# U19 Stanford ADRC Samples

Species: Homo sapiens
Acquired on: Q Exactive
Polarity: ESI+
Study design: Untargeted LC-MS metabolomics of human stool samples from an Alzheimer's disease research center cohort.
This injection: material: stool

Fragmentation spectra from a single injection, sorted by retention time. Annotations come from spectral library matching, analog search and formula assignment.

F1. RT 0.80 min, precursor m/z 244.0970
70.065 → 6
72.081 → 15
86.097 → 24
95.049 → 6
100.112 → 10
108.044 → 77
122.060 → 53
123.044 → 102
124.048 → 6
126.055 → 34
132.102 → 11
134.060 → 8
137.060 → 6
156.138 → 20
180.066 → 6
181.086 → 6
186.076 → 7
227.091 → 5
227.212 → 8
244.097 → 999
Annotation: Ion C14H14NO3+, likely [M+H]+ of C14H13NO3; structure open. (p = 0.78).
Peak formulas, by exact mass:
  244.097 = C14H14NO3+ (precursor)
  180.066 = C9H10NO3+ (loss of C5H4)
  137.060 = C8H9O2+
  134.060 = C8H8NO+
  126.055 = C6H8NO2+
  123.044 = C7H7O2+
  122.060 = C7H8NO+
  108.044 = C6H6NO+
  95.049 = C6H7O+
  70.065 = C4H8N+

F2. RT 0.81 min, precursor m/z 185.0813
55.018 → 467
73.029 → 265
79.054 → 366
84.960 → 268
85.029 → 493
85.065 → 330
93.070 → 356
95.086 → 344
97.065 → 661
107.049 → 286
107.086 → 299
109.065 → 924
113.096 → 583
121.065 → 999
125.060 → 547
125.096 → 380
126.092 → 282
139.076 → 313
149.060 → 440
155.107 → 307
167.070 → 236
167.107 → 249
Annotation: Ion formula C9H13O4+; adduct and structure open. (p = 0.98).
Peak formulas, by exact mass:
  167.070 = C9H11O3+ (loss of H2O)
  149.060 = C9H9O2+ (loss of 2 H2O)
  139.076 = C8H11O2+ (loss of CH2O2)
  125.060 = C7H9O2+ (loss of C2H4O2)
  121.065 = C8H9O+ (loss of CH2O2 + H2O)
  113.096 = C7H13O+ (loss of C2O3)
  109.065 = C7H9O+ (loss of C2H4O3)
  107.086 = C8H11+ (loss of CH2O4)
  107.049 = C7H7O+ (loss of C2H6O3)
  97.065 = C6H9O+ (loss of C3H4O3)
  95.086 = C7H11+ (loss of C2H2O4)
  93.070 = C7H9+ (loss of C2H4O4)
  85.065 = C5H9O+
  85.029 = C4H5O2+
  79.054 = C6H7+
  73.029 = C3H5O2+
  55.018 = C3H3O+

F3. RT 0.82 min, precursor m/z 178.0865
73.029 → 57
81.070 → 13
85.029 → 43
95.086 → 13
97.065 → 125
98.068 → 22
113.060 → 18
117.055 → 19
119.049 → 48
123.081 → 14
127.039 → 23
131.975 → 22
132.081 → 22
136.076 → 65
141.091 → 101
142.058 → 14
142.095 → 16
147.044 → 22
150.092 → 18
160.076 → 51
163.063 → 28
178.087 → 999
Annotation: Ion formula C10H12NO2+; adduct and structure open. (p = 0.99).
Peak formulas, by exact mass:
  178.087 = C10H12NO2+ (precursor)
  163.063 = C9H9NO2+•
  160.076 = C10H10NO+ (loss of H2O)
  150.092 = C9H12NO+ (loss of CO)
  147.044 = C9H7O2+ (loss of CH5N)
  136.076 = C8H10NO+ (loss of C2H2O)
  132.081 = C9H10N+ (loss of CH2O2)
  123.081 = C8H11O+ (loss of C2HNO)
  119.049 = C8H7O+ (loss of C2H5NO)
  113.060 = C6H9O2+ (loss of C4H3N)
  97.065 = C6H9O+ (loss of C4H3NO)
  95.086 = C7H11+ (loss of C3HNO2)
  85.029 = C4H5O2+ (loss of C6H7N)
  81.070 = C6H9+ (loss of C4H3NO2)
  73.029 = C3H5O2+

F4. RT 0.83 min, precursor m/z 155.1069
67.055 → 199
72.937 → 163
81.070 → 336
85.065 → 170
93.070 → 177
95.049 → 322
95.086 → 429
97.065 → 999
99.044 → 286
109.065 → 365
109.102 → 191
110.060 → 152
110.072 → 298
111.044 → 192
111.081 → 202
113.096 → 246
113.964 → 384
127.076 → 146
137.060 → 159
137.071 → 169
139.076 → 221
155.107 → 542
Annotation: Ion C9H15O2+, likely [M+H]+ of C9H14O2; structure open. (p = 0.96).
Chance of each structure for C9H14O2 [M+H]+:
  0.06 4-methyloct-3-ene-2,7-dione, CC(=O)C=C(C)CCC(C)=O
  0.06 3-methyloct-3-ene-2,7-dione, CC(=O)CCC=C(C)C(C)=O
  0.88 not listed
Peak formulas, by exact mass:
  155.107 = C9H15O2+ (precursor)
  139.076 = C8H11O2+ (loss of CH4)
  127.076 = C7H11O2+ (loss of C2H4)
  113.096 = C7H13O+ (loss of C2H2O)
  111.081 = C7H11O+ (loss of C2H4O)
  111.044 = C6H7O2+ (loss of C3H8)
  109.102 = C8H13+ (loss of CH2O2)
  109.065 = C7H9O+ (loss of C2H6O)
  99.044 = C5H7O2+ (loss of C4H8)
  97.065 = C6H9O+ (loss of C3H6O)
  95.086 = C7H11+ (loss of C2H4O2)
  95.049 = C6H7O+ (loss of C3H8O)
  93.070 = C7H9+ (loss of C2H6O2)
  85.065 = C5H9O+ (loss of C4H6O)
  81.070 = C6H9+ (loss of C3H6O2)
  67.055 = C5H7+ (loss of C4H8O2)

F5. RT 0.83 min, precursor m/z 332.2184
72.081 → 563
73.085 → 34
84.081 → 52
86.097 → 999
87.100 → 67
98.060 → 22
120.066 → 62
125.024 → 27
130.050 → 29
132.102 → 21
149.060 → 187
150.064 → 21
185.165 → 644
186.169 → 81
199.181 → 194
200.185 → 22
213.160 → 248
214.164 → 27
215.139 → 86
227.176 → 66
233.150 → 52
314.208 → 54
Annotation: Ion C15H30N3O5+, likely [M+H]+ of C15H29N3O5; structure open. (p = 0.99).
Chance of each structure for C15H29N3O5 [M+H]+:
  0.09 Leu-Val-Thr, CC(C)CC(N)C(=O)NC(C(=O)NC(C(=O)O)C(C)O)C(C)C
  0.03 Ile-Val-Thr, CCC(C)C(N)C(=O)NC(C(=O)NC(C(=O)O)C(C)O)C(C)C
  0.88 not listed
Peak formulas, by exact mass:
  314.208 = C15H28N3O4+ (loss of H2O)
  233.150 = C10H21N2O4+ (loss of C5H9NO)
  227.176 = C12H23N2O2+
  215.139 = C10H19N2O3+
  213.160 = C11H21N2O2+
  199.181 = C11H23N2O+
  185.165 = C10H21N2O+
  149.060 = C9H9O2+
  120.066 = C4H10NO3+
  86.097 = C5H12N+
  84.081 = C5H10N+
  72.081 = C4H10N+

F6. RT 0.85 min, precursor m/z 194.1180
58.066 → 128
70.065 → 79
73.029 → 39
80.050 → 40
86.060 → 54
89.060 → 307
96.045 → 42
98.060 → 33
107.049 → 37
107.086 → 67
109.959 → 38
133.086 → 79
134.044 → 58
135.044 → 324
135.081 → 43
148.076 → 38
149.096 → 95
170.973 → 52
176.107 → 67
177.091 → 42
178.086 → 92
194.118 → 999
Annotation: Ion formula C11H16NO2+; adduct and structure open. (p = 0.96).
Peak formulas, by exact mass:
  194.118 = C11H16NO2+ (precursor)
  178.086 = C10H12NO2+ (loss of CH4)
  177.091 = C11H13O2+ (loss of NH3)
  176.107 = C11H14NO+ (loss of H2O)
  149.096 = C10H13O+ (loss of CH3NO)
  148.076 = C9H10NO+ (loss of C2H6O)
  135.081 = C9H11O+ (loss of C2H5NO)
  135.044 = C8H7O2+ (loss of C3H9N)
  107.086 = C8H11+ (loss of C3H5NO2)
  107.049 = C7H7O+ (loss of C4H9NO)
  98.060 = C5H8NO+ (loss of C6H8O)
  96.045 = C5H6NO+ (loss of C6H10O)
  86.060 = C4H8NO+
  80.050 = C5H6N+
  73.029 = C3H5O2+
  70.065 = C4H8N+
  58.066 = C3H8N+

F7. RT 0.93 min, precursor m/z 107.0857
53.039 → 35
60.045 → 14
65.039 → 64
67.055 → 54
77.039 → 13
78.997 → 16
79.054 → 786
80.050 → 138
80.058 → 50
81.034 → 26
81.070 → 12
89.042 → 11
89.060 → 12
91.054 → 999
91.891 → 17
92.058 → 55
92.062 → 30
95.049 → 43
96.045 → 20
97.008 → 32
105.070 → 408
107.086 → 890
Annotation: Ion formula C8H11+; adduct and structure open. Possibly formed in the source. (p = 1.00).
Peak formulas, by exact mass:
  107.086 = C8H11+ (precursor)
  91.054 = C7H7+ (loss of CH4)
  79.054 = C6H7+ (loss of C2H4)
  67.055 = C5H7+ (loss of C3H4)
  65.039 = C5H5+ (loss of C3H6)

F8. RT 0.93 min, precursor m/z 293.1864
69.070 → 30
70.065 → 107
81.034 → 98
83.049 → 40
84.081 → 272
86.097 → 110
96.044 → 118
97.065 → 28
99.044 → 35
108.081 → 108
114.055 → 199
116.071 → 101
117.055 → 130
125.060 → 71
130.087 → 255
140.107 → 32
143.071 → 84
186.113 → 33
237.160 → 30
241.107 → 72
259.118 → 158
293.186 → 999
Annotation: Ion formula C16H25N2O3+; adduct and structure open. (p = 0.96).
Peak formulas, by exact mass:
  293.186 = C16H25N2O3+ (precursor)
  237.160 = C13H21N2O2+ (loss of C3H4O)
  186.113 = C9H16NO3+
  143.071 = C7H11O3+
  140.107 = C8H14NO+
  130.087 = C6H12NO2+
  125.060 = C7H9O2+
  117.055 = C5H9O3+
  116.071 = C5H10NO2+
  114.055 = C5H8NO2+
  108.081 = C7H10N+
  99.044 = C5H7O2+
  97.065 = C6H9O+
  96.044 = C5H6NO+
  86.097 = C5H12N+
  84.081 = C5H10N+
  83.049 = C5H7O+
  81.034 = C5H5O+
  70.065 = C4H8N+
  69.070 = C5H9+

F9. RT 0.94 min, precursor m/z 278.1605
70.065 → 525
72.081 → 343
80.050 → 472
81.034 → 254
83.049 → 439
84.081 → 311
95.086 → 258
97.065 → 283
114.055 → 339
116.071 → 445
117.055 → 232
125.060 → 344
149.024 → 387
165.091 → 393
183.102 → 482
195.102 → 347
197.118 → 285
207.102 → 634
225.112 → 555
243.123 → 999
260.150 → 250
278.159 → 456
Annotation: Tentative composition C12H24NO6+. (p = 0.82).
Peak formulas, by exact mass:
  278.159 = C12H24NO6+ (precursor)
  260.150 = C12H22NO5+ (loss of H2O)
  243.123 = C12H19O5+ (loss of H2O + NH3)
  225.112 = C12H17O4+ (loss of 2 H2O + NH3)
  207.102 = C12H15O3+ (loss of H9NO3)
  197.118 = C11H17O3+ (loss of CH7NO3)
  195.102 = C11H15O3+ (loss of CH9NO3)
  183.102 = C10H15O3+ (loss of C2H9NO3)
  165.091 = C10H13O2+
  149.024 = C8H5O3+
  125.060 = C7H9O2+
  117.055 = C5H9O3+
  116.071 = C5H10NO2+
  114.055 = C5H8NO2+
  97.065 = C6H9O+
  95.086 = C7H11+
  84.081 = C5H10N+
  83.049 = C5H7O+
  81.034 = C5H5O+
  80.050 = C5H6N+
  72.081 = C4H10N+
  70.065 = C4H8N+

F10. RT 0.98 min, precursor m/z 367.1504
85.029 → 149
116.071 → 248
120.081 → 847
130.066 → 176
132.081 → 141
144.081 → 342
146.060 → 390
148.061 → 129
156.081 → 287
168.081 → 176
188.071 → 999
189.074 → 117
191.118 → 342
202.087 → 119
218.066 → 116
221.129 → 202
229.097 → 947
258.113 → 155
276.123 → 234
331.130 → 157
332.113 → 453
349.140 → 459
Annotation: Ion C17H23N2O7+, likely [M+H]+ of C17H22N2O7; structure open. (p = 0.97).
Chance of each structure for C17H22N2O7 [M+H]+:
  0.09 1-beta-D-Glucopyranosyl-L-tryptophan, NC(Cc1cn(C2OC(CO)C(O)C(O)C2O)c2ccccc12)C(=O)O
  0.06 Tryptophan 2-C-mannoside, NC(Cc1c(C2OC(CO)C(O)C(O)C2O)[nH]c2ccccc12)C(=O)O
  0.85 not listed
Peak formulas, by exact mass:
  349.140 = C17H21N2O6+ (loss of H2O)
  332.113 = C17H18NO6+ (loss of H2O + NH3)
  331.130 = C17H19N2O5+ (loss of 2 H2O)
  276.123 = C15H18NO4+ (loss of C2H5NO3)
  258.113 = C15H16NO3+
  229.097 = C13H13N2O2+
  221.129 = C12H17N2O2+
  218.066 = C8H12NO6+
  202.087 = C12H12NO2+
  191.118 = C11H15N2O+
  188.071 = C11H10NO2+
  168.081 = C12H10N+
  156.081 = C11H10N+
  148.061 = C5H10NO4+
  146.060 = C9H8NO+
  144.081 = C10H10N+
  132.081 = C9H10N+
  130.066 = C9H8N+
  120.081 = C8H10N+
  116.071 = C5H10NO2+
  85.029 = C4H5O2+

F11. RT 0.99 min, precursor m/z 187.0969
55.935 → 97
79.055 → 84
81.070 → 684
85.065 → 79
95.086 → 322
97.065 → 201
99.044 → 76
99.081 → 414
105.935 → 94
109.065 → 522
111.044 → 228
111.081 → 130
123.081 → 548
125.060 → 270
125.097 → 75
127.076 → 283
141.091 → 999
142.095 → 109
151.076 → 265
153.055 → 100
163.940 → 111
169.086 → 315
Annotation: Ion C9H15O4+, likely [M+H]+ of C9H14O4; structure open. (p = 0.96).
Peak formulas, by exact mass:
  169.086 = C9H13O3+ (loss of H2O)
  153.055 = C8H9O3+ (loss of CH6O)
  151.076 = C9H11O2+ (loss of 2 H2O)
  141.091 = C8H13O2+ (loss of CH2O2)
  127.076 = C7H11O2+ (loss of C2H4O2)
  125.097 = C8H13O+ (loss of CH2O3)
  125.060 = C7H9O2+ (loss of C2H6O2)
  123.081 = C8H11O+ (loss of CH2O2 + H2O)
  111.081 = C7H11O+ (loss of C2H4O3)
  111.044 = C6H7O2+ (loss of C3H8O2)
  109.065 = C7H9O+ (loss of C2H6O3)
  99.081 = C6H11O+ (loss of C3H4O3)
  99.044 = C5H7O2+ (loss of C4H8O2)
  97.065 = C6H9O+ (loss of C3H6O3)
  95.086 = C7H11+ (loss of C2H4O4)
  85.065 = C5H9O+
  81.070 = C6H9+
  79.055 = C6H7+

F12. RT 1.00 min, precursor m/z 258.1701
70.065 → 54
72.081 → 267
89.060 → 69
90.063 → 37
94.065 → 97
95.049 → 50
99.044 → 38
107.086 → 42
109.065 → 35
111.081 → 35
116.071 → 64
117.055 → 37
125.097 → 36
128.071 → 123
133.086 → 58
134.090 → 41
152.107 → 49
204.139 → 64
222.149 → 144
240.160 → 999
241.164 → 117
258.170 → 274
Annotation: Ion C13H24NO4+, likely [M+H]+ of C13H23NO4; structure open. (p = 0.72).
Peak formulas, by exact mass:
  258.170 = C13H24NO4+ (precursor)
  240.160 = C13H22NO3+ (loss of H2O)
  222.149 = C13H20NO2+ (loss of 2 H2O)
  204.139 = C13H18NO+ (loss of 3 H2O)
  152.107 = C9H14NO+
  133.086 = C6H13O3+
  128.071 = C6H10NO2+
  116.071 = C5H10NO2+
  107.086 = C8H11+
  95.049 = C6H7O+
  94.065 = C6H8N+
  89.060 = C4H9O2+
  72.081 = C4H10N+
  70.065 = C4H8N+

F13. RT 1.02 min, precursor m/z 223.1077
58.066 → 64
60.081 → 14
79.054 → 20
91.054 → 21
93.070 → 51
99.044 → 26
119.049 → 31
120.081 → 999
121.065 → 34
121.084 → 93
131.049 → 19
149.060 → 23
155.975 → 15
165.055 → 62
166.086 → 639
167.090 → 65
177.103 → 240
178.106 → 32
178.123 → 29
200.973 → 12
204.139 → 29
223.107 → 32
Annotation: Level 2: Glycyl-L-phenylalanine | C11H14N2O3 | [M+H]+ | NCC(=O)NC(Cc1ccccc1)C(=O)O. (Organic acids and derivatives > Carboxylic acids and derivatives).
Peak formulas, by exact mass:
  223.107 = C11H15N2O3+ (precursor)
  177.103 = C10H13N2O+ (loss of CH2O2)
  166.086 = C9H12NO2+ (*NC(Cc1ccccc1)C(=O)O)
  165.055 = C9H9O3+ (loss of C2H6N2)
  149.060 = C9H9O2+ (*C(Cc1ccccc1)C(=O)O)
  131.049 = C9H7O+ (loss of C2H8N2O2)
  121.065 = C8H9O+
  120.081 = C8H10N+ phenylalanine immonium
  119.049 = C8H7O+
  93.070 = C7H9+ (*Cc1ccccc1)
  91.054 = C7H7+ benzyl/tropylium
  79.054 = C6H7+ (*c1ccccc1)
  60.081 = C3H10N+
  58.066 = C3H8N+

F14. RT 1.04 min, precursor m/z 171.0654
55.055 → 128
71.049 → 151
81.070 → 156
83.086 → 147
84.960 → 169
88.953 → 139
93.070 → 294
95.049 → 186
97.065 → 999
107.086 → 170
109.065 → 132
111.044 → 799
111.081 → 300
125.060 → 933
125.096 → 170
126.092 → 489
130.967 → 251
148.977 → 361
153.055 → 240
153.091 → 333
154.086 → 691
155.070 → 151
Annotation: Ion C8H11O4+, likely [M+H]+ of C8H10O4; structure open. (p = 0.91).
Peak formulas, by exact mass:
  153.055 = C8H9O3+ (loss of H2O)
  125.060 = C7H9O2+ (loss of CH2O2)
  111.044 = C6H7O2+ (loss of C2H4O2)
  109.065 = C7H9O+ (loss of CH2O3)
  97.065 = C6H9O+ (loss of C2H2O3)
  95.049 = C6H7O+ (loss of C2H4O3)
  93.070 = C7H9+ (loss of CH2O4)
  83.086 = C6H11+ (loss of C2O4)
  81.070 = C6H9+ (loss of C2H2O4)
  71.049 = C4H7O+
  55.055 = C4H7+

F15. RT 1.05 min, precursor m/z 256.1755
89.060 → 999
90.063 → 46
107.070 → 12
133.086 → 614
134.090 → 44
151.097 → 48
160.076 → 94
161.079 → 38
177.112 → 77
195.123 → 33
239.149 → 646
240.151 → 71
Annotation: pentaethylene glycol, OCCOCCOCCOCCOCCO; C10H22O6, [M+NH4]+. No standard was run. Likely class: Organooxygen compounds. (p = 0.91).
Chance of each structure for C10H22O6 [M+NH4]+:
  0.91 pentaethylene glycol, OCCOCCOCCOCCOCCO
  0.09 not listed
Peak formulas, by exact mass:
  239.149 = C10H23O6+ (loss of NH3)
  177.112 = C8H17O4+ (*CCOCCOCCOCCO)
  151.097 = C6H15O4+ (*OCCOCCOCCO)
  133.086 = C6H13O3+ (*CCOCCOCCO)
  89.060 = C4H9O2+ (*CCOCCO)

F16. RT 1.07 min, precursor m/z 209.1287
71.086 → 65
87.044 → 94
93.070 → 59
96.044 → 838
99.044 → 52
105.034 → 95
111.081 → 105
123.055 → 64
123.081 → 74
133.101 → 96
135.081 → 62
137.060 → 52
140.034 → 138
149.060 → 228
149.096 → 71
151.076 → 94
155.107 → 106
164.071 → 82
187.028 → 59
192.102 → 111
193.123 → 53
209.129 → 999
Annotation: Tentative composition C11H17N2O2+. (p = 0.79).
Peak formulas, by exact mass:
  209.129 = C11H17N2O2+ (precursor)
  192.102 = C11H14NO2+ (loss of NH3)
  164.071 = C9H10NO2+ (loss of C2H7N)
  155.107 = C9H15O2+ (loss of C2H2N2)
  151.076 = C9H11O2+ (loss of C2H6N2)
  149.096 = C10H13O+ (loss of CH4N2O)
  149.060 = C9H9O2+ (loss of C2H8N2)
  137.060 = C8H9O2+ (loss of C3H8N2)
  135.081 = C9H11O+ (loss of C2H6N2O)
  133.101 = C10H13+ (loss of CH4N2O2)
  123.081 = C8H11O+ (loss of C3H6N2O)
  123.055 = C6H7N2O+ (loss of C5H10O)
  111.081 = C7H11O+ (loss of C4H6N2O)
  105.034 = C7H5O+
  99.044 = C5H7O2+
  96.044 = C5H6NO+
  93.070 = C7H9+
  87.044 = C4H7O2+
  71.086 = C5H11+

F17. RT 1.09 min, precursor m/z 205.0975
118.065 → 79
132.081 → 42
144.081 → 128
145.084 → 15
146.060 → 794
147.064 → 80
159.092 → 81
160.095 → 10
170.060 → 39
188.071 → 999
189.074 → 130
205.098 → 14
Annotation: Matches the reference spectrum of Tryptophan. Formula C11H12N2O2, ion [M+H]+, structure NC(Cc1c[nH]c2ccccc12)C(=O)O. Alternative with the same formula: O=C(O)CNCc1c[nH]c2ccccc12. Compound class: Indoles and derivatives.
Peak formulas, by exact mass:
  205.098 = C11H13N2O2+ (precursor)
  188.071 = C11H10NO2+ (loss of NH3)
  170.060 = C11H8NO+ (loss of H2O + NH3)
  159.092 = C10H11N2+ (loss of CH2O2)
  146.060 = C9H8NO+ (loss of C2H5NO)
  144.081 = C10H10N+ (loss of CH3NO2)
  132.081 = C9H10N+ (loss of C2H3NO2)
  118.065 = C8H8N+ (loss of C3H5NO2)

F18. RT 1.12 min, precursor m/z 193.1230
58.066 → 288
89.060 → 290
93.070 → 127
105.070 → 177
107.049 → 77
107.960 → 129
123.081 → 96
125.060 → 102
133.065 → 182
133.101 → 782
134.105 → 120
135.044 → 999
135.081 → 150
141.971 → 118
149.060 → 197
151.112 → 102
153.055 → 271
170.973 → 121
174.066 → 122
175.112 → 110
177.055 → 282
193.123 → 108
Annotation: Ion formula C12H17O2+; adduct and structure open. (p = 0.97).
Chance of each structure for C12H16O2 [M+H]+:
  0.10 Dimethylbenzylcarbinyl acetate, CC(=O)OC(C)(C)Cc1ccccc1
  0.90 not listed
Peak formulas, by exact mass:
  193.123 = C12H17O2+ (precursor)
  175.112 = C12H15O+ (loss of H2O)
  151.112 = C10H15O+ (loss of C2H2O)
  149.060 = C9H9O2+ (loss of C3H8)
  135.081 = C9H11O+ (loss of C3H6O)
  135.044 = C8H7O2+ (loss of C4H10)
  133.101 = C10H13+ (loss of C2H4O2)
  133.065 = C9H9O+ (loss of C3H8O)
  125.060 = C7H9O2+ (loss of C5H8)
  123.081 = C8H11O+ (loss of C4H6O)
  107.049 = C7H7O+ (loss of C5H10O)
  105.070 = C8H9+ (loss of C4H8O2)
  93.070 = C7H9+

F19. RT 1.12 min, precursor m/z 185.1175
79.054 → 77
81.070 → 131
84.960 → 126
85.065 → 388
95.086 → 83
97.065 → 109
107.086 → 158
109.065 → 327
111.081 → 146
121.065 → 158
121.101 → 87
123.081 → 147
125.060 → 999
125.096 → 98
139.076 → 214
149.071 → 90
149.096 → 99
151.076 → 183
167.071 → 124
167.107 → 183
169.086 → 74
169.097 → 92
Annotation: Ion C10H17O3+, likely [M+H]+ of C10H16O3; structure open. (p = 0.85).
Peak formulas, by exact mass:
  169.086 = C9H13O3+ (loss of CH4)
  167.107 = C10H15O2+ (loss of H2O)
  151.076 = C9H11O2+ (loss of CH6O)
  149.096 = C10H13O+ (loss of 2 H2O)
  139.076 = C8H11O2+ (loss of C2H6O)
  125.096 = C8H13O+ (loss of C2H4O2)
  125.060 = C7H9O2+ (loss of C3H8O)
  123.081 = C8H11O+ (loss of C2H6O2)
  121.101 = C9H13+ (loss of CH2O2 + H2O)
  121.065 = C8H9O+ (loss of C2H8O2)
  111.081 = C7H11O+ (loss of C3H6O2)
  109.065 = C7H9O+ (loss of C3H8O2)
  107.086 = C8H11+ (loss of C2H6O3)
  97.065 = C6H9O+ (loss of C4H8O2)
  95.086 = C7H11+ (loss of C3H6O3)
  85.065 = C5H9O+
  81.070 = C6H9+
  79.054 = C6H7+

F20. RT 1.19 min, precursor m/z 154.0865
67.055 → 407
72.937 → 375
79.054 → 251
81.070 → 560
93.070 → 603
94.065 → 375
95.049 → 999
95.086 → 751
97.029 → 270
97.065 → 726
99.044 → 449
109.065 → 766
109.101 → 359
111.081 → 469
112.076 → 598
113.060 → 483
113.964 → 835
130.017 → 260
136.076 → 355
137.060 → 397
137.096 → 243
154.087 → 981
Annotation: Ion formula C8H12NO2+; adduct and structure open. (p = 0.99).
Peak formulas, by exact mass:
  154.087 = C8H12NO2+ (precursor)
  137.060 = C8H9O2+ (loss of NH3)
  136.076 = C8H10NO+ (loss of H2O)
  113.060 = C6H9O2+ (loss of C2H3N)
  112.076 = C6H10NO+ (loss of C2H2O)
  111.081 = C7H11O+ (loss of HNCO)
  109.065 = C7H9O+ (loss of CH3NO)
  99.044 = C5H7O2+ (loss of C3H5N)
  97.065 = C6H9O+ (loss of C2H3NO)
  97.029 = C5H5O2+ (loss of C3H7N)
  95.086 = C7H11+ (loss of CHNO2)
  95.049 = C6H7O+ (loss of C2H5NO)
  94.065 = C6H8N+ (loss of C2H4O2)
  93.070 = C7H9+ (loss of CH3NO2)
  81.070 = C6H9+ (loss of C2H3NO2)
  79.054 = C6H7+ (loss of C2H5NO2)
  67.055 = C5H7+ (loss of C3H5NO2)
